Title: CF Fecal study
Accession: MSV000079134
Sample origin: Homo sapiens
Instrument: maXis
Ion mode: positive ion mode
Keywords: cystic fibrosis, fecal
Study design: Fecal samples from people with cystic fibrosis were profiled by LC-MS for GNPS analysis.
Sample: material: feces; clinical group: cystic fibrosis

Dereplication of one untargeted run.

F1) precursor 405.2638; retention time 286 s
369.2420:100[C24H33O3+ loss of 2 H2O] 351.2319:96[C24H31O2+ loss of 3 H2O] 387.2535:82[C24H35O4+ loss of H2O] 323.2361:48[C23H31O+ loss of CH6O4] 305.2277:33 352.2334:26 388.2578:22 370.2459:22 195.1169:20[C15H15+] 159.1185:20 243.1365:18[C16H19O2+] 211.1474:16[C16H19+] 145.0998:16 197.1323:15[C15H17+]
Neutral formula C24H36O5 ([M+H]+); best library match 3a-7,12-diketo-cholanic-acid, SMILES OC(=O)CCC(C)C1CCC2C3C(=O)CC4CC(O)CCC4(C)C3CC(=O)C12C.

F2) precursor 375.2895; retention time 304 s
357.2775:100[C24H37O2+ loss of H2O] 355.2628:29 149.1304:16 181.1207:13 358.2791:13 373.2769:13 147.1161:13[C11H15+] 109.1008:12[C8H13+] 133.1019:10 193.1223:9[C12H17O2+] 177.1275:9[C12H17O+] 207.1399:9 337.2533:8 247.1681:8[C16H23O2+]
Ion formula C24H39O3+; adduct and structure open.

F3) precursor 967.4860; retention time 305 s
397.2715:100 398.2751:24 357.2791:21[C24H37O2+] 358.2825:17 392.3159:15 495.2375:12 967.4865:10[C48H80NaO14S2+ precursor] 379.2625:8 399.2768:8 492.2784:6 869.5189:5[C48H78NaO10S+ loss of H2O4S] 491.2850:4 415.2792:4 517.3295:4
Ion formula C48H80NaO14S2+; adduct and structure open. Class: Steroids and steroid derivatives.
Ranked candidates for C24H40O7S [2M+Na]+: CC(CCC(=O)O)C1CCC2C3CCC4CC(OS(=O)(=O)O)CCC4(C)C3CC(O)C12C 0.30 | Ursodeoxycholic acid 3-sulfate, CC(CCC(=O)O)C1CCC2C3C(O)CC4CC(OS(=O)(=O)O)CCC4(C)C3CCC12C 0.05 | other 0.65
